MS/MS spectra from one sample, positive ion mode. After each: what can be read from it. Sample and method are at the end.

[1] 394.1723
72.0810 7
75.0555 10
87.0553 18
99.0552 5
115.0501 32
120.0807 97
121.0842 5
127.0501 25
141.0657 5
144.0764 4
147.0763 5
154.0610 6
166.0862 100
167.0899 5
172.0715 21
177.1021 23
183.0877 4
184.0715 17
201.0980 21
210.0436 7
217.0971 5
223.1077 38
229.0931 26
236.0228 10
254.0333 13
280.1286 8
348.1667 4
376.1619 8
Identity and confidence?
Likely formula C17H23N5O6 ([M+H]+, ion C17H24N5O6+). Class: Polypeptides. Eluted at 63 s.
Peak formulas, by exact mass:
  376.1619 C17H22N5O5+ loss of H2O
  348.1667 C16H22N5O4+ loss of CH2O2
  280.1286 C13H18N3O4+ loss of C4H6N2O2
  229.0931 C8H13N4O4+ loss of C9H11NO2
  223.1077 C11H15N2O3+ loss of C6H9N3O3
  217.0971 C12H13N2O2+ loss of C5H11N3O4
  201.0980 C7H13N4O3+ loss of C10H11NO3
  184.0715 C7H10N3O3+
  177.1021 C10H13N2O+
  172.0715 C6H10N3O3+
  166.0862 C9H12NO2+
  154.0610 C6H8N3O2+
  147.0763 C5H11N2O3+
  141.0657 C6H9N2O2+
  127.0501 C5H7N2O2+
  120.0807 C8H10N+
  115.0501 C4H7N2O2+
  99.0552 C4H7N2O+
  87.0553 C3H7N2O+
  75.0555 C2H7N2O+
  72.0810 C4H10N+
Structure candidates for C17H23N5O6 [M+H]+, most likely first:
  22% NCC(=O)NCC(=O)NCC(=O)NCC(=O)NC(Cc1ccccc1)C(=O)O (in silico)
  78% other

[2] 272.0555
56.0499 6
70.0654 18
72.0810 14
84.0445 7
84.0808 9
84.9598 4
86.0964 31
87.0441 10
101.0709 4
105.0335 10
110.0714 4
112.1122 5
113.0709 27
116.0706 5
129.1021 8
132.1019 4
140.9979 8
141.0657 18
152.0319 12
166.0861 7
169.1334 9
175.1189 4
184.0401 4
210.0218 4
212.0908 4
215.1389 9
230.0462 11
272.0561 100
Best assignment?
Likely formula C9H15NO5S ([M+Na]+, ion C9H15NNaO5S+). Class: Carboxylic acids and derivatives. Another ion of the same compound would help confirm this. Eluted at 64 s.
Peak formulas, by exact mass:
  272.0561 precursor
  230.0462 C7H13NNaO4S+ loss of C2H2O
  184.0401 C6H11NNaO2S+ loss of C3H4O3
  166.0861 C9H12NO2+ loss of H3NaO3S
  152.0319 C5H7NNaO3+ loss of C4H8O2S
  140.9979 C4H6NaO2S+ loss of C5H9NO3
  132.1019 C6H14NO2+ loss of C3HNaO3S
  116.0706 C5H10NO2+ loss of C4H5NaO3S
  112.1122 C7H14N+ loss of C2HNaO5S
  105.0335 C7H5O+ loss of C2H10NNaO4S
  87.0441 C4H7O2+ loss of C5H8NNaO3S
  86.0964 C5H12N+ loss of C4H3NaO5S
  84.0808 C5H10N+ loss of C4H5NaO5S
  84.0445 C4H6NO+ loss of C5H9NaO4S
  72.0810 C4H10N+ loss of C5H5NaO5S
  70.0654 C4H8N+
  56.0499 C3H6N+

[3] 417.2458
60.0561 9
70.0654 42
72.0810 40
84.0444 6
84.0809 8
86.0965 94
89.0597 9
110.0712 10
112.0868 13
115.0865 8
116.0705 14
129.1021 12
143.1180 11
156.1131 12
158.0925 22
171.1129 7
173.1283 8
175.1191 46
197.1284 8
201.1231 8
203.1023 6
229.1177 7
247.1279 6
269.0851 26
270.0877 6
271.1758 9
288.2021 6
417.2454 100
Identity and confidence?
Likely formula C17H32N6O6 ([M+H]+, ion C17H33N6O6+). Class: Polypeptides. Eluted at 65 s.
Peak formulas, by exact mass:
  417.2454 precursor
  288.2021 C12H26N5O3+ loss of C5H7NO3
  271.1758 C12H23N4O3+ loss of C5H10N2O3
  247.1279 C10H19N2O5+ loss of C7H14N4O
  229.1177 C10H17N2O4+ loss of C7H16N4O2
  203.1023 C8H15N2O4+
  201.1231 C9H17N2O3+
  197.1284 C10H17N2O2+
  175.1191 C6H15N4O2+
  173.1283 C8H17N2O2+
  171.1129 C8H15N2O2+
  158.0925 C6H12N3O2+
  156.1131 C7H14N3O+
  143.1180 C7H15N2O+
  129.1021 C6H13N2O+
  116.0705 C5H10NO2+
  115.0865 C5H11N2O+
  112.0868 C5H10N3+
  110.0712 C5H8N3+
  89.0597 C4H9O2+
  86.0965 C5H12N+
  84.0809 C5H10N+
  84.0444 C4H6NO+
  72.0810 C4H10N+
  70.0654 C4H8N+

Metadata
Species: Homo sapiens
Instrument: Q Exactive
Study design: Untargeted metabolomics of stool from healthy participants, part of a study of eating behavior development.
Material: stool
Clinical group: healthy
Extract: ethanol-water (9:1)
Method: C18 RP-UHPLC, Q Exactive, positive mode
Data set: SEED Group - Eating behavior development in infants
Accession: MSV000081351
